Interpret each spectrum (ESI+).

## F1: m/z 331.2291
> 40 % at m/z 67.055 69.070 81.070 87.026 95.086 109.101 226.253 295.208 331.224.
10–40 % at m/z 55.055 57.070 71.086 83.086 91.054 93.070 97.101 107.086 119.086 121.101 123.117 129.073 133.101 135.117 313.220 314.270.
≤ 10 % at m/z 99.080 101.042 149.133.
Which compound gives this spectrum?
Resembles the [M+H]+ spectrum of FA 18:1;O2 (m/z 315.2530); the precursor differs by +S -O. Likely C18H34O3S, observed as [M+H]+. Treat the relationship as a lead only. Eluted at 258 s.
Peak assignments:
  295.208 C18H31OS+ (2 H2O lost)
  149.133 C11H17+
  135.117 C10H15+
  133.101 C10H13+
  129.073 C7H13S+
  123.117 C9H15+
  121.101 C9H13+
  119.086 C9H11+
  109.101 C8H13+
  107.086 C8H11+
  101.042 C5H9S+
  99.080 C6H11O+
  97.101 C7H13+
  95.086 C7H11+
  93.070 C7H9+
  91.054 C7H7+
  87.026 C4H7S+
  83.086 C6H11+
  81.070 C6H9+
  71.086 C5H11+
  69.070 C5H9+
  67.055 C5H7+
  57.070 C4H9+
  55.055 C4H7+

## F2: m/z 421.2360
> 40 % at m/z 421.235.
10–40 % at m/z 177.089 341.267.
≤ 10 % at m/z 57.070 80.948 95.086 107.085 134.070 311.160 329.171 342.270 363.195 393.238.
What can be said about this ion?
Unassigned. Eluted at 270 s.

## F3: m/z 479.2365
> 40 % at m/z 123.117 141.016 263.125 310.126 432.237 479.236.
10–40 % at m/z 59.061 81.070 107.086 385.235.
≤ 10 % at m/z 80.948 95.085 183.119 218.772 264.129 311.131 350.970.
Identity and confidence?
Likely formula C22H36N2O8 ([M+Na]+, ion C22H36N2NaO8+). Eluted at 293 s.
Peak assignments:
  479.236 precursor
  385.235 C19H33N2O6+ (C3H3NaO2 lost)
  310.126 C13H21NNaO6+
  141.016 C4H6NaO4+
  123.117 C9H15+
  107.086 C8H11+
  95.085 C7H11+
  81.070 C6H9+
  59.061 C2H7N2+

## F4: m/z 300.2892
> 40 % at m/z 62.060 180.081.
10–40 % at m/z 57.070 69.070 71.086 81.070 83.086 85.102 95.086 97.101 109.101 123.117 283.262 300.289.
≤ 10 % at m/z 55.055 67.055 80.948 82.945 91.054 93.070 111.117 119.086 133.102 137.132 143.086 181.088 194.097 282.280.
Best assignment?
NAE 16:0, C18H37NO2, [M+H]+; N-acylethanolamine by its class-specific fragments. Eluted at 301 s.
Peak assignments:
  300.289 precursor
  282.280 C18H36NO+ (H2O lost)
  133.102 C10H13+
  123.117 C9H15+
  119.086 C9H11+
  111.117 C8H15+
  109.101 C8H13+
  97.101 C7H13+
  95.086 C7H11+
  93.070 C7H9+
  85.102 C6H13+
  83.086 C6H11+
  81.070 C6H9+
  71.086 C5H11+
  69.070 C5H9+
  67.055 C5H7+
  62.060 C2H8NO+
  57.070 C4H9+
  55.055 C4H7+

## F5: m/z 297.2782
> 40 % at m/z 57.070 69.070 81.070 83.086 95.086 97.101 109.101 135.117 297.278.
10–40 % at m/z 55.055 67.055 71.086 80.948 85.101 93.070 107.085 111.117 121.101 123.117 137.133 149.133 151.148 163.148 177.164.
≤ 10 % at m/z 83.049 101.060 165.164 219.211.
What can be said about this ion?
Composition C19H37O2+; not identified further. Eluted at 302 s.
Peak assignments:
  297.278 precursor
  219.211 C16H27+ (C3H10O2 lost)
  165.164 C12H21+
  163.148 C12H19+
  151.148 C11H19+
  149.133 C11H17+
  137.133 C10H17+
  135.117 C10H15+
  123.117 C9H15+
  121.101 C9H13+
  111.117 C8H15+
  109.101 C8H13+
  107.085 C8H11+
  101.060 C5H9O2+
  97.101 C7H13+
  95.086 C7H11+
  93.070 C7H9+
  85.101 C6H13+
  83.086 C6H11+
  83.049 C5H7O+
  81.070 C6H9+
  71.086 C5H11+
  69.070 C5H9+
  67.055 C5H7+
  57.070 C4H9+
  55.055 C4H7+

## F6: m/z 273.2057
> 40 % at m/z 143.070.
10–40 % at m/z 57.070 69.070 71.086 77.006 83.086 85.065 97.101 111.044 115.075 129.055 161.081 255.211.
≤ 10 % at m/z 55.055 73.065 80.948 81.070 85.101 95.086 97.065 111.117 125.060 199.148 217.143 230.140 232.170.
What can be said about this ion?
Likely formula C15H28O4 ([M+H]+, ion C15H29O4+). Eluted at 289 s.
Peak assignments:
  217.143 C11H21O4+ (C4H8 lost)
  161.081 C7H13O4+
  143.070 C7H11O3+
  129.055 C6H9O3+
  125.060 C7H9O2+
  115.075 C6H11O2+
  111.117 C8H15+
  111.044 C6H7O2+
  97.101 C7H13+
  97.065 C6H9O+
  95.086 C7H11+
  85.101 C6H13+
  85.065 C5H9O+
  83.086 C6H11+
  81.070 C6H9+
  73.065 C4H9O+
  71.086 C5H11+
  69.070 C5H9+
  57.070 C4H9+
  55.055 C4H7+

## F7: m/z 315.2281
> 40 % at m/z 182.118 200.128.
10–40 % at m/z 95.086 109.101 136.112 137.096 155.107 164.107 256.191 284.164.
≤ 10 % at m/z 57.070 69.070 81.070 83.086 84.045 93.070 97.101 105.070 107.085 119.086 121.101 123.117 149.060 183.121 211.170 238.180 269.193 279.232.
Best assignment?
Composition C16H31N2O4+; not identified further. Eluted at 246 s.
Peak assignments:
  256.191 C14H26NO3+ (C2H5NO lost)
  238.180 C14H24NO2+ (C2H7NO2 lost)
  211.170 C13H23O2+
  200.128 C10H18NO3+
  182.118 C10H16NO2+
  164.107 C10H14NO+
  155.107 C9H15O2+
  149.060 C9H9O2+
  137.096 C9H13O+
  136.112 C9H14N+
  121.101 C9H13+
  119.086 C9H11+
  109.101 C8H13+
  97.101 C7H13+
  95.086 C7H11+
  93.070 C7H9+
  83.086 C6H11+
  81.070 C6H9+
  69.070 C5H9+
  57.070 C4H9+

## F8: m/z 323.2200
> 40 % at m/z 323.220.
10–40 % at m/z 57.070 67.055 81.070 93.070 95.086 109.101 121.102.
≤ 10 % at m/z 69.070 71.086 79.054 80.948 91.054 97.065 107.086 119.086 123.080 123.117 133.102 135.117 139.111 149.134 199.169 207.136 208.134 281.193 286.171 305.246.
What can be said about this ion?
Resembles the [M+H]+ spectrum of FA 18:4 (m/z 277.2162); the precursor differs by +CH2O2. So [M+H]+ of C19H30O4. Treat the relationship as a lead only. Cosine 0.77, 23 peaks. Eluted at 250 s.
Peak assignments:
  323.220 precursor
  149.134 C11H17+
  135.117 C10H15+
  133.102 C10H13+
  123.117 C9H15+
  123.080 C8H11O+
  121.102 C9H13+
  119.086 C9H11+
  109.101 C8H13+
  107.086 C8H11+
  97.065 C6H9O+
  95.086 C7H11+
  93.070 C7H9+
  91.054 C7H7+
  81.070 C6H9+
  79.054 C6H7+
  71.086 C5H11+
  69.070 C5H9+
  67.055 C5H7+
  57.070 C4H9+

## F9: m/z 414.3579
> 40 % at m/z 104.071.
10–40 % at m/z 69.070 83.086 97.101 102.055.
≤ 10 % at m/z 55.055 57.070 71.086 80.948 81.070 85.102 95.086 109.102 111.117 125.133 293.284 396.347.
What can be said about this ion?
Composition C24H48NO4+; not identified further. Class: Carboxylic acids and derivatives. Eluted at 327 s.
Peak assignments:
  396.347 C24H46NO3+ (H2O lost)
  293.284 C20H37O+
  125.133 C9H17+
  111.117 C8H15+
  104.071 C4H10NO2+
  102.055 C4H8NO2+
  97.101 C7H13+
  83.086 C6H11+
  71.086 C5H11+
  69.070 C5H9+
  57.070 C4H9+
  55.055 C4H7+

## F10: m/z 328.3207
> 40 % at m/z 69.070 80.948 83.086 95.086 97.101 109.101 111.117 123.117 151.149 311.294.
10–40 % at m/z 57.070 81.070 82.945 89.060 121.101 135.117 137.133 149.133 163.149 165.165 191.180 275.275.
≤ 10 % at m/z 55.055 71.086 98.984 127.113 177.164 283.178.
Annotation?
Likely formula C20H38O2 ([M+NH4]+, ion C20H42NO2+). Eluted at 314 s.
Peak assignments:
  311.294 C20H39O2+ (NH3 lost)
  177.164 C13H21+
  165.165 C12H21+
  163.149 C12H19+
  151.149 C11H19+
  149.133 C11H17+
  137.133 C10H17+
  135.117 C10H15+
  127.113 C8H15O+
  123.117 C9H15+
  121.101 C9H13+
  111.117 C8H15+
  109.101 C8H13+
  97.101 C7H13+
  95.086 C7H11+
  83.086 C6H11+
  81.070 C6H9+
  71.086 C5H11+
  69.070 C5H9+
  57.070 C4H9+
  55.055 C4H7+

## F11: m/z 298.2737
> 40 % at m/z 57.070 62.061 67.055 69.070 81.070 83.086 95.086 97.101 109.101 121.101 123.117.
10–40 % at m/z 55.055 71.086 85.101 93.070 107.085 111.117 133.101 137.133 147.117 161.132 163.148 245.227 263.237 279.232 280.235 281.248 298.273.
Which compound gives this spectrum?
N-acylethanolamine; NAE 16:1; C18H35NO2; [M+H]+. Double-bond position and branching are not determined. Eluted at 275 s.
Peak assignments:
  298.273 precursor
  281.248 C18H33O2+ (NH3 lost)
  263.237 C18H31O+ (H2O + NH3 lost)
  245.227 C18H29+ (2 H2O + NH3 lost)
  163.148 C12H19+
  161.132 C12H17+
  147.117 C11H15+
  137.133 C10H17+
  133.101 C10H13+
  123.117 C9H15+
  121.101 C9H13+
  111.117 C8H15+
  109.101 C8H13+
  107.085 C8H11+
  97.101 C7H13+
  95.086 C7H11+
  93.070 C7H9+
  85.101 C6H13+
  83.086 C6H11+
  81.070 C6H9+
  71.086 C5H11+
  69.070 C5H9+
  67.055 C5H7+
  62.061 C2H8NO+
  57.070 C4H9+
  55.055 C4H7+

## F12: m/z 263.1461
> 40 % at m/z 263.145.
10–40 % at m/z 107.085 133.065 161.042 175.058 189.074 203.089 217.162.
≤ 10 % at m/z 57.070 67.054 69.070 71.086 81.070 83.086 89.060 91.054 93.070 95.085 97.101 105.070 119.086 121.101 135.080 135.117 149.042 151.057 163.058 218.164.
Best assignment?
Composition C16H23OS+; not identified further. Eluted at 229 s.
Peak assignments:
  263.145 precursor
  203.089 C13H15S+ (C3H8O lost)
  189.074 C12H13S+ (C4H10O lost)
  175.058 C11H11S+ (C5H12O lost)
  163.058 C10H11S+
  161.042 C10H9S+
  151.057 C9H11S+
  149.042 C9H9S+
  135.117 C10H15+
  135.080 C9H11O+
  133.065 C9H9O+
  121.101 C9H13+
  119.086 C9H11+
  107.085 C8H11+
  105.070 C8H9+
  97.101 C7H13+
  95.085 C7H11+
  93.070 C7H9+
  91.054 C7H7+
  83.086 C6H11+
  81.070 C6H9+
  71.086 C5H11+
  69.070 C5H9+
  67.054 C5H7+
  57.070 C4H9+

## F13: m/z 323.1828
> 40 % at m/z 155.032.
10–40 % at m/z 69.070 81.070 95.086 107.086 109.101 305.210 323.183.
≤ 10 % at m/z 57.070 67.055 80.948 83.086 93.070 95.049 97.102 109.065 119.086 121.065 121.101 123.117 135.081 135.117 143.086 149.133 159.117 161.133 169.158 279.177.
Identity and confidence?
Composition C16H28NaO5+; not identified further. Another ion of the same compound would help confirm this. Eluted at 244 s.
Peak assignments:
  323.183 precursor
  169.158 C11H21O+
  161.133 C12H17+
  159.117 C12H15+
  155.032 C5H8NaO4+
  149.133 C11H17+
  143.086 C11H11+
  135.117 C10H15+
  135.081 C9H11O+
  123.117 C9H15+
  121.101 C9H13+
  121.065 C8H9O+
  119.086 C9H11+
  109.101 C8H13+
  109.065 C7H9O+
  107.086 C8H11+
  97.102 C7H13+
  95.086 C7H11+
  95.049 C6H7O+
  93.070 C7H9+
  83.086 C6H11+
  81.070 C6H9+
  69.070 C5H9+
  67.055 C5H7+
  57.070 C4H9+

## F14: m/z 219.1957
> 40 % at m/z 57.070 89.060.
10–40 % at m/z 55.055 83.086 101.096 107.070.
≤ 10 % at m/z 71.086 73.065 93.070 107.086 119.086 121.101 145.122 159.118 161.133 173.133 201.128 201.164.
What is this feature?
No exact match. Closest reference: Tetraethyleneglycol monobutyl ether, CCCCOCCOCCOCCOCCO ([M+H]+ 251.1853), shifted by -31.9898 (-O2). So [M+H]+ of C12H26O3. The link is tentative. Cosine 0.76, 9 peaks. Eluted at 245 s.
Peak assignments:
  145.122 C8H17O2+ (C4H10O lost)
  107.070 C4H11O3+
  101.096 C6H13O+
  83.086 C6H11+
  73.065 C4H9O+
  71.086 C5H11+
  57.070 C4H9+
  55.055 C4H7+

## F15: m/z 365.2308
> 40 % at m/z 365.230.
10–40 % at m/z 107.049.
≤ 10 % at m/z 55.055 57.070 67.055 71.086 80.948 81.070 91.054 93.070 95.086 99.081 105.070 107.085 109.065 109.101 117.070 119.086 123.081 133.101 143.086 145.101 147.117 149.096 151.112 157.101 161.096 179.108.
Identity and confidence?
Best ion formula, uncertain: C21H33O5+. Eluted at 249 s.
Peak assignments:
  365.230 precursor
  179.108 C11H15O2+
  161.096 C11H13O+
  157.101 C12H13+
  151.112 C10H15O+
  149.096 C10H13O+
  147.117 C11H15+
  145.101 C11H13+
  143.086 C11H11+
  133.101 C10H13+
  123.081 C8H11O+
  119.086 C9H11+
  117.070 C9H9+
  109.101 C8H13+
  109.065 C7H9O+
  107.085 C8H11+
  107.049 C7H7O+
  105.070 C8H9+
  99.081 C6H11O+
  95.086 C7H11+
  93.070 C7H9+
  91.054 C7H7+
  81.070 C6H9+
  71.086 C5H11+
  67.055 C5H7+
  57.070 C4H9+
  55.055 C4H7+

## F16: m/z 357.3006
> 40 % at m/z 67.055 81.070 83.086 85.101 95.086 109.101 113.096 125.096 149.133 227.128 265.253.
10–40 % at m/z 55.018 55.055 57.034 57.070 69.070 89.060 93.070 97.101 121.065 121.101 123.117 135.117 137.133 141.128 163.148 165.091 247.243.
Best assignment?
Likely formula C21H40O4 ([M+H]+, ion C21H41O4+). Class: Glycerolipids. Eluted at 274 s.
Peak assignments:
  265.253 C18H33O+ (C3H8O3 lost)
  247.243 C18H31+
  165.091 C10H13O2+
  163.148 C12H19+
  149.133 C11H17+
  141.128 C9H17O+
  137.133 C10H17+
  135.117 C10H15+
  125.096 C8H13O+
  123.117 C9H15+
  121.101 C9H13+
  121.065 C8H9O+
  113.096 C7H13O+
  109.101 C8H13+
  97.101 C7H13+
  95.086 C7H11+
  93.070 C7H9+
  85.101 C6H13+
  83.086 C6H11+
  81.070 C6H9+
  69.070 C5H9+
  67.055 C5H7+
  57.070 C4H9+
  57.034 C3H5O+
  55.055 C4H7+
  55.018 C3H3O+

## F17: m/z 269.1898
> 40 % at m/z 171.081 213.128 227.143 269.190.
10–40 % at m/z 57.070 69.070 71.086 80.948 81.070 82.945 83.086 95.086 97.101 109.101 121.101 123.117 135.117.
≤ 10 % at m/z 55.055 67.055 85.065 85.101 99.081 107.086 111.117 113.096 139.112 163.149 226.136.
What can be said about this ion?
Composition C19H25O+; not identified further. Eluted at 292 s.
Peak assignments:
  269.190 precursor
  227.143 C16H19O+ (C3H6 lost)
  213.128 C15H17O+ (C4H8 lost)
  171.081 C12H11O+ (C7H14 lost)
  163.149 C12H19+
  139.112 C9H15O+
  135.117 C10H15+
  123.117 C9H15+
  121.101 C9H13+
  113.096 C7H13O+
  111.117 C8H15+
  109.101 C8H13+
  107.086 C8H11+
  99.081 C6H11O+
  97.101 C7H13+
  95.086 C7H11+
  85.101 C6H13+
  85.065 C5H9O+
  83.086 C6H11+
  81.070 C6H9+
  71.086 C5H11+
  69.070 C5H9+
  67.055 C5H7+
  57.070 C4H9+
  55.055 C4H7+
Ranked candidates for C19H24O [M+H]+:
  CC1CCCC2(C)C1=CC(=O)c1cc(C(C)C)ccc12 (0.10)
  other (0.90)

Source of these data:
Source given for the study: environmental samples
Instrument: Q Exactive
Preparation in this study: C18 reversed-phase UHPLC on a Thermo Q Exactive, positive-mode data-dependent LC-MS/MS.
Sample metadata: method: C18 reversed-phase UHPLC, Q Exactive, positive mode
Project: EMP 500 Metabolomics
